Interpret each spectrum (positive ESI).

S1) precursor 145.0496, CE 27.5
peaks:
- [99.0445, 1000, "C5H7O2+ (CH2O2 lost)"]
- [71.0499, 380, "C4H7O+ (C2H2O3 lost)"]
- [72.0816, 342]
- [85.0291, 189, "C4H5O2+ (C2H4O2 lost)"]
- [69.0343, 172, "C4H5O+ (C2H4O3 lost)"]
- [53.0395, 163, "C4H5+ (C2H4O4 lost)"]
- [127.0389, 150, "C6H7O3+ (H2O lost)"]
- [81.0341, 143, "C5H5O+ (CH2O2 + H2O lost)"]
- [55.0187, 98, "C3H3O+ (C3H6O3 lost)"]
- [57.0343, 90, "C3H5O+ (C3H4O3 lost)"]
- [121.9666, 84]
- [97.0290, 79, "C5H5O2+ (CH4O2 lost)"]
- [62.9298, 76]
- [74.0719, 52]
- [145.0499, 51, "C6H9O4+ (precursor)"]
- [83.0132, 45, "C4H3O2+ (C2H6O2 lost)"]
- [56.9656, 37]
- [85.0403, 35]
- [100.0476, 35]
- [57.0456, 31]
- [101.0239, 26]
- [73.0292, 25]
Which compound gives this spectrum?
The ion is C6H9O4+.

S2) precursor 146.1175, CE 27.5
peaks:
- [55.0550, 1000, "C4H7+ (C3H9NO2 lost)"]
- [101.0601, 849, "C5H9O2+ (C2H7N lost)"]
- [84.0813, 673, "C5H10N+ (C2H6O2 lost)"]
- [146.1174, 451, "C7H16NO2+ (precursor)"]
- [83.0497, 442, "C5H7O+ (C2H9NO lost)"]
- [59.0500, 262, "C3H7O+ (C4H9NO lost)"]
- [128.1071, 209, "C7H14NO+ (H2O lost)"]
- [87.0446, 153, "C4H7O2+ (C3H9N lost)"]
- [86.0606, 105, "C4H8NO+ (C3H8O lost)"]
- [100.1125, 46, "C6H14N+ (CH2O2 lost)"]
- [102.0631, 39]
- [84.0450, 35]
- [85.0653, 25]
- [60.0564, 24]
- [53.0394, 22]
Identity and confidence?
The ion is C7H16NO2+.

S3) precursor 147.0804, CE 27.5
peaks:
- [91.0548, 1000, "C7H7+ (C3H4O lost)"]
- [147.0804, 506, "C10H11O+ (precursor)"]
- [119.0857, 253, "C9H11+ (CO lost)"]
- [119.0495, 189, "C8H7O+ (C2H4 lost)"]
- [115.0545, 177, "C9H7+ (CH4O lost)"]
- [107.0495, 152, "C7H7O+ (C3H4 lost)"]
- [105.0703, 142, "C8H9+ (C2H2O lost)"]
- [132.0571, 136, "C9H8O+•"]
- [119.0686, 134]
- [117.0702, 124, "C9H9+ (CH2O lost)"]
- [92.0581, 64]
- [104.0625, 42]
- [65.0393, 40, "C5H5+ (C5H6O lost)"]
- [131.0492, 40, "C9H7O+ (CH4 lost)"]
- [135.0803, 38]
- [79.0549, 32]
- [103.0546, 29]
- [116.0631, 27]
- [55.0550, 20]
- [123.9645, 20]
- [129.0702, 20]
Identity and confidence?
The ion is C10H11O+.

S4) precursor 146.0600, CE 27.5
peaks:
- [118.0655, 1000, "C8H8N+ (CO lost)"]
- [146.0601, 753, "C9H8NO+ (precursor)"]
- [91.0548, 402, "C7H7+ (C2HNO lost)"]
- [128.0497, 329, "C9H6N+ (H2O lost)"]
- [117.0577, 69]
- [119.0689, 39]
- [72.0815, 29]
- [119.0497, 25]
What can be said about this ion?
The ion is C9H8NO+.

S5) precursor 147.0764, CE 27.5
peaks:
- [84.0451, 1000, "C4H6NO+ (CH5NO2 lost)"]
- [130.0500, 212, "C5H8NO3+ (NH3 lost)"]
- [84.0815, 199]
- [119.0494, 81]
- [91.0547, 57]
- [72.0816, 42]
- [56.0503, 38, "C3H6N+ (C2H5NO3 lost)"]
- [102.0555, 31, "C4H8NO2+ (CH3NO lost)"]
- [73.0848, 28]
- [85.0483, 21]
- [85.0849, 20]
Best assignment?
Putatively Glutamine (C5H10N2O3, [M+H]+): N=C(O)CCC(N)C(=O)O. Belongs to Organic acids and derivatives / Carboxylic acids and derivatives. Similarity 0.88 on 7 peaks.

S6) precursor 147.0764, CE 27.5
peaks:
- [84.0450, 1000, "C4H6NO+ (CH5NO2 lost)"]
- [84.0814, 234]
- [130.0500, 225, "C5H8NO3+ (NH3 lost)"]
- [73.0848, 46]
- [72.0815, 45]
- [56.0503, 44, "C3H6N+ (C2H5NO3 lost)"]
- [119.0495, 35]
- [102.0555, 33, "C4H8NO2+ (CH3NO lost)"]
- [91.0547, 29]
- [85.0849, 24]
- [130.0865, 23]
- [85.0292, 22, "C4H5O2+ (CH6N2O lost)"]
- [55.0551, 20]
- [85.0484, 20]
Which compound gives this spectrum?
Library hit: Glutamine; C5H10N2O3; [M+H]+; N=C(O)CCC(N)C(=O)O. Class: Carboxylic acids and derivatives. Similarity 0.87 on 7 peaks.

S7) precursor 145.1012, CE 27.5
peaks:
- [145.1011, 1000, "C11H13+ (precursor)"]
- [105.0702, 831, "C8H9+ (C3H4 lost)"]
- [130.0777, 463, "C10H10+•"]
- [99.0445, 453]
- [117.0701, 333, "C9H9+ (C2H4 lost)"]
- [121.9663, 240]
- [91.0547, 195, "C7H7+ (C4H6 lost)"]
- [62.9299, 188]
- [71.0499, 187]
- [129.0699, 113, "C10H9+ (CH4 lost)"]
- [115.0545, 105, "C9H7+ (C2H6 lost)"]
- [143.0857, 83]
- [127.0391, 79]
- [128.0620, 78]
- [81.0341, 68]
- [53.0394, 62, "C4H5+ (C7H8 lost)"]
- [85.0289, 62]
- [118.0653, 60]
- [103.0543, 54, "C8H7+ (C3H6 lost)"]
- [55.0187, 53]
- [57.0344, 50]
- [74.0244, 40]
What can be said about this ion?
The ion is C11H13+.

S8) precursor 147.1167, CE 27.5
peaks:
- [119.0857, 1000, "C9H11+ (C2H4 lost)"]
- [105.0702, 892, "C8H9+ (C3H6 lost)"]
- [147.1167, 510, "C11H15+ (precursor)"]
- [91.0547, 506, "C7H7+ (C4H8 lost)"]
- [117.0701, 158, "C9H9+ (C2H6 lost)"]
- [55.0551, 131, "C4H7+ (C7H8 lost)"]
- [119.0493, 125]
- [79.0549, 95, "C6H7+ (C5H8 lost)"]
- [107.0859, 69, "C8H11+ (C3H4 lost)"]
- [132.0937, 62]
- [145.1013, 62]
- [69.0342, 58]
- [120.0888, 57]
- [93.0704, 54, "C7H9+ (C4H6 lost)"]
- [103.0547, 53, "C8H7+ (C3H8 lost)"]
- [65.0395, 41, "C5H5+ (C6H10 lost)"]
- [106.0734, 37]
- [123.9645, 37]
- [69.0706, 35]
- [67.0550, 30]
- [92.0582, 27]
- [81.0705, 26]
Identity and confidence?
The ion is C11H15+.

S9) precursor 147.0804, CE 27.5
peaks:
- [91.0547, 1000, "C7H7+ (C3H4O lost)"]
- [147.0804, 500, "C10H11O+ (precursor)"]
- [115.0544, 207, "C9H7+ (CH4O lost)"]
- [107.0495, 171, "C7H7O+ (C3H4 lost)"]
- [132.0570, 159, "C9H8O+•"]
- [119.0857, 148, "C9H11+ (CO lost)"]
- [117.0701, 139, "C9H9+ (CH2O lost)"]
- [119.0493, 120, "C8H7O+ (C2H4 lost)"]
- [105.0703, 73, "C8H9+ (C2H2O lost)"]
- [104.0625, 47]
- [135.0805, 45]
- [131.0492, 43, "C9H7O+ (CH4 lost)"]
- [92.0581, 33]
- [79.0549, 32]
- [128.0622, 30]
- [103.0545, 25]
- [116.0631, 24]
- [65.0394, 23]
- [129.0700, 21]
Annotation?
The ion is C10H11O+.

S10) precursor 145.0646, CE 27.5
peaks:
- [115.0545, 1000, "C9H7+ (CH2O lost)"]
- [117.0702, 966, "C9H9+ (CO lost)"]
- [145.0648, 828, "C10H9O+ (precursor)"]
- [99.0445, 501]
- [91.0548, 435, "C7H7+ (C3H2O lost)"]
- [71.0499, 234]
- [53.0395, 79, "C4H5+ (C6H4O lost)"]
- [81.0341, 78, "C5H5O+ (C5H4 lost)"]
- [127.0391, 73]
- [105.0338, 60, "C7H5O+ (C3H4 lost)"]
- [118.0736, 49]
- [85.0292, 48]
- [118.0654, 48]
- [55.0187, 44, "C3H3O+ (C7H6 lost)"]
- [57.0344, 40, "C3H5O+ (C7H4 lost)"]
- [121.9665, 37]
- [69.0342, 34]
- [116.0575, 34]
- [72.0815, 33]
- [95.0496, 27]
- [116.0633, 23]
- [105.0702, 22]
Annotation?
The ion is C10H9O+.

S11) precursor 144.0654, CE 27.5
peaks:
- [85.0290, 1000, "C4H5O2+ (C2H5NO lost)"]
- [144.0655, 261, "C6H10NO3+ (precursor)"]
- [60.0452, 228, "C2H6NO+ (C4H4O2 lost)"]
- [120.0200, 214]
- [121.0167, 171]
- [102.0918, 95]
- [119.0192, 85]
- [57.0344, 81, "C3H5O+ (C3H5NO2 lost)"]
- [126.0553, 76, "C6H8NO2+ (H2O lost)"]
- [99.0445, 70, "C5H7O2+ (CH3NO lost)"]
- [138.0303, 63]
- [72.0813, 50, "C4H10N+ (C2O3 lost)"]
- [137.0291, 50]
- [84.0448, 47, "C4H6NO+ (C2H4O2 lost)"]
- [139.0269, 44]
- [102.0552, 41, "C4H8NO2+ (C2H2O lost)"]
- [103.0059, 33]
- [69.0342, 31]
- [71.0499, 30]
- [55.0186, 29]
- [86.0320, 29]
- [102.0097, 29]
Best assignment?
The ion is C6H10NO3+.

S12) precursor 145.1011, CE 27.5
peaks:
- [145.1011, 1000, "C11H13+ (precursor)"]
- [105.0702, 859, "C8H9+ (C3H4 lost)"]
- [130.0778, 549, "C10H10+•"]
- [117.0701, 359, "C9H9+ (C2H4 lost)"]
- [99.0445, 307]
- [91.0548, 221, "C7H7+ (C4H6 lost)"]
- [115.0544, 142, "C9H7+ (C2H6 lost)"]
- [71.0499, 137]
- [129.0701, 134, "C10H9+ (CH4 lost)"]
- [121.9663, 116]
- [143.0855, 101]
- [128.0621, 85]
- [62.9299, 78]
- [85.0290, 53]
- [79.0548, 48, "C6H7+ (C5H6 lost)"]
- [103.0544, 47, "C8H7+ (C3H6 lost)"]
- [127.0390, 47]
- [53.0394, 40, "C4H5+ (C7H8 lost)"]
- [81.0341, 39]
- [118.0652, 36]
- [116.0627, 33]
- [131.0808, 30]
Which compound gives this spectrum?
The ion is C11H13+.

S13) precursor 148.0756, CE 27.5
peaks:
- [148.0757, 1000, "C9H10NO+ (precursor)"]
- [133.0523, 590, "C8H7NO+•"]
- [121.0286, 429]
- [65.0394, 393, "C5H5+ (C4H5NO lost)"]
- [131.0492, 391, "C9H7O+ (NH3 lost)"]
- [92.0581, 348]
- [120.0526, 337]
- [91.0548, 214, "C7H7+ (C2H3NO lost)"]
- [120.0810, 196, "C8H10N+ (CO lost)"]
- [130.0653, 189, "C9H8N+ (H2O lost)"]
- [103.0547, 183, "C8H7+ (CH3NO lost)"]
- [121.0650, 142, "C8H9O+ (HCN lost)"]
- [95.0497, 116, "C6H7O+ (C3H3N lost)"]
- [93.0704, 109, "C7H9+ (C2HNO lost)"]
- [93.0340, 100, "C6H5O+ (C3H5N lost)"]
- [111.0446, 99]
- [121.0396, 98]
- [79.0548, 96, "C6H7+ (C3H3NO lost)"]
- [56.9656, 89]
- [119.0495, 67, "C8H7O+ (CH3N lost)"]
- [107.0495, 61, "C7H7O+ (C2H3N lost)"]
- [120.0445, 56, "C7H6NO+ (C2H4 lost)"]
What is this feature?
The ion is C9H10NO+.

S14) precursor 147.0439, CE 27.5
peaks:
- [91.0547, 1000, "C7H7+ (C2O2 lost)"]
- [119.0493, 881, "C8H7O+ (CO lost)"]
- [147.0440, 320, "C9H7O2+ (precursor)"]
- [65.0393, 117, "C5H5+ (C4H2O2 lost)"]
- [92.0580, 40]
- [120.0526, 36]
- [84.0448, 35]
- [119.0858, 34]
Best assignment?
The ion is C9H7O2+.

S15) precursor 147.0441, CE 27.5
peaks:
- [91.0548, 1000, "C7H7+ (C2O2 lost)"]
- [119.0494, 757, "C8H7O+ (CO lost)"]
- [147.0441, 230, "C9H7O2+ (precursor)"]
- [65.0394, 129, "C5H5+ (C4H2O2 lost)"]
- [92.0581, 38]
- [120.0524, 31]
Annotation?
The ion is C9H7O2+.

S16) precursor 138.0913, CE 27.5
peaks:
- [121.0650, 1000, "C8H9O+ (NH3 lost)"]
- [93.0704, 168, "C7H9+ (CH3NO lost)"]
- [103.0547, 103, "C8H7+ (H2O + NH3 lost)"]
- [91.0549, 92, "C7H7+ (CH5NO lost)"]
- [94.0655, 56, "C6H8N+ (C2H4O lost)"]
- [92.0584, 53]
- [110.0604, 52, "C6H8NO+ (C2H4 lost)"]
- [122.0684, 45]
- [95.0496, 34]
- [56.9656, 27]
- [120.0525, 21]
- [121.0286, 20]
Best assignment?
The ion is C8H12NO+. Likely class: Benzene and substituted derivatives.

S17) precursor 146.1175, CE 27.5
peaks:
- [55.0551, 1000, "C4H7+ (C3H9NO2 lost)"]
- [84.0814, 776, "C5H10N+ (C2H6O2 lost)"]
- [101.0602, 728, "C5H9O2+ (C2H7N lost)"]
- [83.0498, 383, "C5H7O+ (C2H9NO lost)"]
- [86.0607, 301, "C4H8NO+ (C3H8O lost)"]
- [146.1176, 299, "C7H16NO2+ (precursor)"]
- [84.0451, 279, "C4H6NO+ (C3H10O lost)"]
- [59.0500, 241, "C3H7O+ (C4H9NO lost)"]
- [87.0446, 215, "C4H7O2+ (C3H9N lost)"]
- [128.1072, 153, "C7H14NO+ (H2O lost)"]
- [91.0548, 103]
- [119.0493, 80]
- [100.0761, 68, "C5H10NO+ (C2H6O lost)"]
- [130.0501, 63]
- [100.1124, 53, "C6H14N+ (CH2O2 lost)"]
- [60.0563, 48]
- [69.0343, 45, "C4H5O+ (C3H11NO lost)"]
- [119.0190, 44]
- [82.0658, 29]
- [58.0659, 28]
- [56.0584, 27]
- [85.0654, 27]
Best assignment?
The ion is C7H16NO2+.

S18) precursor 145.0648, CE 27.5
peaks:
- [145.0648, 1000, "C10H9O+ (precursor)"]
- [117.0702, 686, "C9H9+ (CO lost)"]
- [99.0445, 267]
- [115.0545, 248, "C9H7+ (CH2O lost)"]
- [103.0546, 148, "C8H7+ (C2H2O lost)"]
- [71.0499, 132]
- [91.0548, 120, "C7H7+ (C3H2O lost)"]
- [127.0543, 83, "C10H7+ (H2O lost)"]
- [121.9663, 42]
- [53.0395, 41, "C4H5+ (C6H4O lost)"]
- [81.0342, 39, "C5H5O+ (C5H4 lost)"]
- [85.0292, 38]
- [118.0736, 35]
- [105.0703, 34]
- [118.0654, 32]
- [127.0396, 32]
- [62.9299, 28]
- [55.0188, 26]
- [57.0344, 25]
- [69.0342, 24]
- [70.0157, 23]
- [72.0816, 22]
Identity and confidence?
The ion is C10H9O+.

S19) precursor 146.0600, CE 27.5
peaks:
- [118.0654, 1000, "C8H8N+ (CO lost)"]
- [146.0601, 718, "C9H8NO+ (precursor)"]
- [91.0548, 306, "C7H7+ (C2HNO lost)"]
- [128.0496, 260, "C9H6N+ (H2O lost)"]
- [117.0573, 85]
- [119.0689, 26]
- [72.0815, 20]
What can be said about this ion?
The ion is C9H8NO+.

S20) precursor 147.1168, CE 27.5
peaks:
- [91.0548, 1000, "C7H7+ (C4H8 lost)"]
- [105.0703, 472, "C8H9+ (C3H6 lost)"]
- [119.0858, 332, "C9H11+ (C2H4 lost)"]
- [129.0701, 186]
- [79.0549, 185, "C6H7+ (C5H8 lost)"]
- [67.0551, 130, "C5H7+ (C6H8 lost)"]
- [81.0706, 126, "C6H9+ (C5H6 lost)"]
- [147.1169, 117, "C11H15+ (precursor)"]
- [93.0705, 61, "C7H9+ (C4H6 lost)"]
- [117.0701, 49, "C9H9+ (C2H6 lost)"]
- [128.0623, 41]
- [92.0581, 39]
- [55.0552, 32]
- [95.0497, 29]
- [69.0706, 28]
- [103.0548, 27]
- [106.0732, 25]
- [119.0498, 22]
Which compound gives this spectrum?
The ion is C11H15+.

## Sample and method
Organism listed for the study: Cucurbita moschata
Mass spectrometer: Q Exactive
Project: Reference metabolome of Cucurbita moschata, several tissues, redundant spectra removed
